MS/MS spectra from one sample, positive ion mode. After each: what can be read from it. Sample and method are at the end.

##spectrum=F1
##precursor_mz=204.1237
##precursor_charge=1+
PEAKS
• 84.082 — 908 (C5H10N+ (loss of C4H8O4)),
• 85.029 — 10000 (C4H5O2+ (loss of C5H13NO2)),
• 85.066 — 1045 (C5H9O+ (loss of C4H9NO3)),
• 86.033 — 383,
• 100.075 — 575 (C5H10NO+ (loss of C4H8O3)),
• 101.010 — 776,
• 102.092 — 4316 (C5H12NO+ (loss of C4H6O3)),
• 113.009 — 767,
• 114.998 — 351,
• 119.022 — 511,
• 121.031 — 561,
• 129.081 — 547,
• 131.019 — 1045,
• 133.018 — 520,
• 137.029 — 461,
• 143.018 — 584,
• 144.102 — 1182 (C7H14NO2+ (loss of C2H4O2)),
• 145.047 — 557,
• 149.030 — 638,
• 155.023 — 538,
• 161.030 — 1036,
• 162.034 — 356,
• 173.029 — 780,
• 175.048 — 461,
• 185.027 — 365,
• 202.180 — 1350,
• 204.124 — 872 (C9H18NO4+ (precursor))
Result: Composition C9H18NO4+; not identified further. (p = 1.00). RT = 0.3 min

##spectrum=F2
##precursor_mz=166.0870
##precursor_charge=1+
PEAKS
• 77.039 — 523,
• 79.055 — 391 (C6H7+ (*c1ccccc1)),
• 84.960 — 215,
• 91.055 — 547 (C7H7+ benzyl/tropylium),
• 93.071 — 450 (C7H9+ (*Cc1ccccc1)),
• 95.050 — 663 (C6H7O+ (loss of C3H5NO)),
• 103.055 — 7266 (C8H7+ (loss of CH5NO2)),
• 104.058 — 737,
• 105.045 — 1100,
• 118.066 — 209 (C8H8N+ (loss of CH4O2)),
• 119.074 — 213,
• 120.081 — 10000 (C8H10N+ phenylalanine immonium),
• 121.083 — 1013
Result: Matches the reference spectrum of Phenylalanine. Formula C9H11NO2, ion [M+H]+, structure O=C(O)C(N)Cc1ccccc1. RT = 0.5 min

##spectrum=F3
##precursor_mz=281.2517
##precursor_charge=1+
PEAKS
• 67.057 — 980,
• 69.072 — 1725 (C5H9+),
• 79.057 — 1368,
• 81.071 — 6870 (C6H9+),
• 83.087 — 3857 (C6H11+ (loss of C12H22O2)),
• 85.103 — 1116 (C6H13+ (loss of C12H20O2)),
• 91.056 — 2349 (C7H7+ (loss of C11H26O2)),
• 93.071 — 3157 (C7H9+ (loss of C11H24O2)),
• 95.087 — 10000 (C7H11+ (loss of C11H22O2)),
• 96.090 — 817,
• 97.066 — 922 (C6H9O+ (loss of C12H24O)),
• 97.103 — 2966 (C7H13+ (loss of C11H20O2)),
• 105.035 — 2651,
• 105.072 — 3789,
• 107.087 — 2986 (C8H11+ (loss of C10H22O2)),
• 109.102 — 7070 (C8H13+ (loss of C10H20O2)),
• 111.084 — 822,
• 119.088 — 2561,
• 121.102 — 1802 (C9H13+ (loss of C9H20O2)),
• 123.083 — 867,
• 123.120 — 1368,
• 133.102 — 4697 (C10H13+ (loss of C8H20O2)),
• 135.121 — 1450,
• 137.099 — 1120,
• 137.133 — 872 (C10H17+ (loss of C8H16O2)),
• 147.118 — 3433 (C11H15+ (loss of C7H18O2)),
• 149.135 — 1432,
• 151.115 — 1143,
• 151.151 — 939,
• 161.136 — 2335,
• 163.151 — 1206,
• 165.131 — 912,
• 179.147 — 930,
• 197.015 — 1770,
• 215.028 — 1951,
• 245.231 — 1725
Result: Composition C18H33O2+; not identified further. (p = 1.00). RT = 6.1 min

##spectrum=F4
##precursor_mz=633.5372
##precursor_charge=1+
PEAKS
• 83.087 — 476 (C6H11+),
• 95.087 — 651 (C7H11+),
• 97.103 — 979 (C7H13+),
• 109.103 — 704 (C8H13+),
• 111.119 — 898 (C8H15+),
• 123.119 — 695 (C9H15+),
• 125.135 — 526 (C9H17+),
• 133.103 — 553 (C10H13+),
• 135.118 — 411 (C10H15+),
• 137.134 — 532 (C10H17+),
• 141.130 — 1570,
• 147.119 — 635 (C11H15+),
• 149.062 — 2329,
• 149.135 — 418 (C11H17+),
• 151.114 — 607,
• 155.110 — 461,
• 155.146 — 2330,
• 161.135 — 494,
• 165.130 — 770,
• 169.125 — 425,
• 173.120 — 488,
• 179.146 — 762,
• 193.161 — 468 (C13H21O+),
• 235.246 — 541,
• 245.230 — 2291 (C18H29+),
• 246.234 — 466,
• 253.256 — 2004,
• 263.240 — 3381 (C18H31O+),
• 264.244 — 674,
• 279.236 — 1807,
• 281.251 — 6914 (C18H33O2+),
• 282.255 — 1324,
• 297.246 — 659 (C18H33O3+),
• 299.262 — 10000 (C18H35O3+),
• 300.266 — 1758,
• 317.272 — 785 (C18H37O4+)
Result: Composition C36H73O8+; not identified further. (p = 0.99). RT = 6.2 min

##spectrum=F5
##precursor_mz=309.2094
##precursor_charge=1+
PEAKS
• 81.036 — 390,
• 81.072 — 766,
• 91.057 — 468,
• 93.070 — 287,
• 105.036 — 660,
• 107.050 — 448 (C7H7O+),
• 107.085 — 441 (C8H11+),
• 109.103 — 321,
• 111.042 — 315,
• 119.087 — 954 (C9H11+ (loss of C9H18O4)),
• 121.103 — 297,
• 123.045 — 1278 (C7H7O2+ (loss of C11H22O2)),
• 125.095 — 424 (C8H13O+ (loss of C10H16O3)),
• 131.088 — 291,
• 133.100 — 315,
• 145.098 — 315,
• 149.061 — 1022 (C9H9O2+ (loss of C9H20O2)),
• 149.099 — 287,
• 151.112 — 704 (C10H15O+ (loss of C8H14O3)),
• 163.113 — 479 (C11H15O+ (loss of C7H14O3)),
• 165.093 — 10000 (C10H13O2+ (loss of C8H16O2)),
• 165.129 — 605 (C11H17O+ (loss of C7H12O3)),
• 166.097 — 1378,
• 169.123 — 280,
• 175.117 — 380,
• 177.130 — 609,
• 179.109 — 1364 (C11H15O2+ (loss of C7H14O2)),
• 180.113 — 424,
• 181.125 — 366,
• 193.125 — 9292 (C12H17O2+ (loss of C6H12O2)),
• 194.128 — 807,
• 205.160 — 301,
• 209.073 — 287,
• 245.192 — 472 (C17H25O+ (loss of CH2O2 + H2O)),
• 263.205 — 807,
• 291.199 — 400 (C18H27O3+ (loss of H2O))
Result: Likely formula C18H28O4 ([M+H]+, ion C18H29O4+). (p = 0.95). RT = 6.4 min

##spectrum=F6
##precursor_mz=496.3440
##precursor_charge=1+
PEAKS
• 86.097 — 268 (C5H12N+),
• 104.108 — 2003 (C5H14NO+),
• 125.001 — 488 (C2H6O4P+),
• 184.075 — 10000,
• 185.076 — 535,
• 258.115 — 378,
• 313.282 — 280,
• 478.328 — 477 (C24H49NO6P+ (loss of H2O)),
• 493.317 — 298,
• 496.345 — 1676 (C24H51NO7P+ (precursor))
Result: LPC 16:0, C24H51NO7P, [M]+ (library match). RT = 6.6 min

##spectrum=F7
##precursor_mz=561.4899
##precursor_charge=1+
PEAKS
• 81.071 — 374 (C6H9+),
• 83.086 — 258 (C6H11+),
• 95.086 — 827 (C7H11+),
• 109.102 — 615 (C8H13+),
• 121.102 — 265 (C9H13+),
• 123.117 — 417 (C9H15+),
• 137.133 — 287 (C10H17+),
• 149.132 — 246 (C11H17+),
• 151.150 — 356 (C11H19+),
• 165.165 — 323 (C12H21+),
• 173.134 — 275 (C13H17+),
• 195.138 — 301 (C12H19O2+),
• 209.154 — 280 (C13H21O2+),
• 279.235 — 347 (C18H31O2+),
• 293.249 — 748 (C19H33O2+),
• 307.264 — 1033 (C20H35O2+),
• 321.281 — 684 (C21H37O2+),
• 335.296 — 304 (C22H39O2+),
• 391.359 — 309 (C26H47O2+ (loss of C10H18O2)),
• 405.375 — 693 (C27H49O2+ (loss of C9H16O2)),
• 417.376 — 266 (C28H49O2+ (loss of C8H16O2)),
• 419.393 — 834 (C28H51O2+ (loss of C8H14O2)),
• 420.394 — 335,
• 431.358 — 263 (C28H47O3+ (loss of C8H18O)),
• 431.390 — 274 (C29H51O2+ (loss of C7H14O2)),
• 433.405 — 551 (C29H53O2+ (loss of C7H12O2)),
• 435.349 — 374 (C27H47O4+ (loss of C9H18)),
• 445.367 — 280 (C29H49O3+ (loss of C7H16O)),
• 449.365 — 640 (C28H49O4+ (loss of C8H16)),
• 463.381 — 548 (C29H51O4+ (loss of C7H14)),
• 477.398 — 326 (C30H53O4+ (loss of C6H12)),
• 525.468 — 321 (C36H61O2+ (loss of 2 H2O)),
• 543.479 — 1366 (C36H63O3+ (loss of H2O)),
• 544.481 — 383,
• 559.385 — 495,
• 561.490 — 10000 (C36H65O4+ (precursor))
Result: Composition C36H65O4+; not identified further. (p = 1.00). RT = 6.8 min

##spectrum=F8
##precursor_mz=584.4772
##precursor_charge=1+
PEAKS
• 71.088 — 397,
• 85.102 — 934 (C6H13+),
• 86.104 — 283,
• 87.046 — 351 (C4H7O2+),
• 89.060 — 5352 (C4H9O2+),
• 99.117 — 317 (C7H15+),
• 107.071 — 319 (C4H11O3+),
• 111.118 — 273 (C8H15+),
• 113.133 — 414 (C8H17+),
• 117.093 — 524 (C6H13O2+),
• 127.149 — 580 (C9H19+),
• 131.070 — 317 (C6H11O3+),
• 133.087 — 10000 (C6H13O3+),
• 134.089 — 517,
• 141.167 — 626,
• 155.180 — 390,
• 175.099 — 390,
• 177.114 — 4136 (C8H17O4+),
• 178.118 — 317,
• 197.229 — 1221 (C14H29+),
• 221.141 — 697 (C10H21O5+),
• 239.153 — 507,
• 241.254 — 441 (C16H33O+),
• 267.156 — 392,
• 270.317 — 322,
• 283.174 — 275 (C12H27O7+),
• 285.281 — 617 (C18H37O2+),
• 327.206 — 515,
• 329.308 — 726,
• 337.107 — 305,
• 371.229 — 2152 (C16H35O9+),
• 372.232 — 522,
• 567.453 — 2379 (C30H63O9+ (loss of NH3)),
• 568.457 — 660,
• 582.378 — 290,
• 584.478 — 975 (C30H66NO9+ (precursor))
Result: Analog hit: Polidocanol | CCCCCCCCCCCCOCCOCCOCCOCCOCCOCCOCCOCCOCCO | [M+NH4]+ | delta -15.9949 | -O. So [M+NH4]+ of C30H62O9. Treat the relationship as a lead only. RT = 7.9 min

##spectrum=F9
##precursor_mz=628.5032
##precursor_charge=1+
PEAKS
• 71.091 — 715,
• 85.103 — 773 (C6H13+),
• 89.061 — 5054 (C4H9O2+),
• 105.036 — 606,
• 109.101 — 864 (C8H13+),
• 113.061 — 812 (C6H9O2+),
• 113.134 — 612 (C8H17+),
• 117.093 — 657 (C6H13O2+),
• 127.148 — 934 (C9H19+),
• 133.087 — 10000 (C6H13O3+),
• 134.090 — 496,
• 141.168 — 541,
• 149.059 — 889 (C9H9O2+),
• 175.097 — 599 (C8H15O4+),
• 177.113 — 4426 (C8H17O4+),
• 197.228 — 1205 (C14H29+),
• 221.142 — 1160,
• 261.133 — 870 (C12H21O6+),
• 265.161 — 535 (C19H21O+),
• 277.233 — 541,
• 285.274 — 548,
• 311.258 — 503 (C19H35O3+),
• 327.208 — 496,
• 337.107 — 1991,
• 338.112 — 593,
• 407.052 — 535,
• 409.135 — 934,
• 415.260 — 1733,
• 441.325 — 535,
• 549.386 — 857,
• 611.481 — 2416 (C32H67O10+ (loss of NH3)),
• 625.047 — 690,
• 625.404 — 1160,
• 626.403 — 1050,
• 626.486 — 548,
• 628.501 — 1295 (C32H70NO10+ (precursor))
Result: Likely formula C32H66O10 ([M+NH4]+, ion C32H70NO10+). Class: Organooxygen compounds. (p = 0.94). RT = 7.9 min.
Candidates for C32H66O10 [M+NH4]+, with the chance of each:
CCCCCCCCCCCCCCOCCOCCOCCOCCOCCOCCOCCOCCOCCO (0.49)
something else (0.51)

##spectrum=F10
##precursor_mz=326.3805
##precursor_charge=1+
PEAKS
• 95.086 — 57,
• 109.102 — 67,
• 135.109 — 65,
• 184.203 — 88,
• 186.223 — 1965 (C12H28N+ (loss of C10H20)),
• 187.228 — 173,
• 326.381 — 10000 (C22H48N+ (precursor))
Result: [M]+ of C22H48N: Didecyl-dimethylammonium, CCCCCCCCCC[N+](C)(C)CCCCCCCCCC, or an isomer much like it. Class: Organonitrogen compounds. (p = 0.96). RT = 7.9 min.
Candidates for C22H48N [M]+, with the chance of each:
Didecyl-dimethylammonium, CCCCCCCCCC[N+](C)(C)CCCCCCCCCC (0.96)
something else (0.04)

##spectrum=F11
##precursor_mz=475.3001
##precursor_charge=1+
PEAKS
• 147.118 — 292,
• 175.017 — 201,
• 251.048 — 8677,
• 252.053 — 1317,
• 307.111 — 10000 (C16H20O4P+ (loss of C12H24)),
• 308.115 — 1740,
• 363.174 — 9209 (C20H28O4P+ (loss of C8H16)),
• 364.178 — 2258,
• 365.180 — 230,
• 419.237 — 954 (C24H36O4P+ (loss of C4H8)),
• 420.242 — 233,
• 472.340 — 268
Result: Likely formula C28H43O4P ([M+H]+, ion C28H44O4P+). (p = 0.90). RT = 8.1 min.
Candidates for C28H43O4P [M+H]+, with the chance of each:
bis(2,4-ditert-butylphenyl) hydrogen phosphate, CC(C)(C)c1ccc(OP(=O)(O)Oc2ccc(C(C)(C)C)cc2C(C)(C)C)c(C(C)(C)C)c1 (0.30)
bis(2,6-ditert-butylphenyl) hydrogen phosphate, CC(C)(C)c1cccc(C(C)(C)C)c1OP(=O)(O)Oc1c(C(C)(C)C)cccc1C(C)(C)C (0.07)
CC(C)(C)CC(C)(C)c1ccc(OP(=O)(O)Oc2ccc(C(C)(C)CC(C)(C)C)cc2)cc1 (0.04)
bis(3,5-ditert-butylphenyl) hydrogen phosphate, CC(C)(C)c1cc(OP(=O)(O)Oc2cc(C(C)(C)C)cc(C(C)(C)C)c2)cc(C(C)(C)C)c1 (0.03)
something else (0.56)

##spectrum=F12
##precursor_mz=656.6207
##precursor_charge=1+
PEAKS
• 233.081 — 277,
• 252.267 — 909 (C17H34N+),
• 253.271 — 373,
• 264.269 — 3289 (C18H34N+),
• 265.255 — 1265 (C18H33O+),
• 266.257 — 308,
• 270.282 — 458 (C17H36NO+),
• 282.280 — 10000 (C18H36NO+),
• 283.283 — 1809,
• 300.290 — 4004 (C18H38NO2+),
• 301.296 — 752,
• 318.306 — 349,
• 319.306 — 335,
• 337.104 — 2273,
• 338.056 — 321,
• 338.108 — 2020,
• 339.114 — 1610,
• 340.117 — 434,
• 356.357 — 817 (C22H46NO2+),
• 357.363 — 304,
• 365.135 — 325,
• 398.365 — 338,
• 602.584 — 455 (C40H76NO2+ (loss of 3 H2O)),
• 620.595 — 1672 (C40H78NO3+ (loss of 2 H2O)),
• 621.604 — 609,
• 638.611 — 7251 (C40H80NO4+ (loss of H2O)),
• 639.614 — 2983,
• 640.607 — 486,
• 653.491 — 311,
• 656.617 — 1302 (C40H82NO5+ (precursor))
Result: Likely formula C40H81NO5 ([M+H]+, ion C40H82NO5+). Class: Sphingolipids. (p = 0.98). RT = 9.6 min

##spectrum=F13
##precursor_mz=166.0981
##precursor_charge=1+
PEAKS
• 83.061 — 1562 (C4H7N2+ (loss of C4H5NO)),
• 95.062 — 243,
• 107.062 — 865 (C6H7N2+ (loss of C2H5NO)),
• 122.079 — 334,
• 123.077 — 475,
• 123.093 — 655 (C7H11N2+ (loss of HNCO)),
• 124.087 — 10000 (C6H10N3+ (loss of C2H2O)),
• 125.091 — 1069,
• 132.069 — 412,
• 147.091 — 306,
• 148.086 — 375,
• 149.072 — 403 (C8H9N2O+ (loss of NH3))
Result: Likely formula C8H11N3O ([M+H]+, ion C8H12N3O+). (p = 0.98). RT = 12.1 min

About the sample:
Species: Homo sapiens
Instrument: maXis
Preparation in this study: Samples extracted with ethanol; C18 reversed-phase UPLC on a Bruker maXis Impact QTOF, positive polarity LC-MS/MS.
Clinical group: healthy late preterm infant
Method: C18 RP-UPLC maXis Impact positive mode
Material: oral cavity swab
Tags: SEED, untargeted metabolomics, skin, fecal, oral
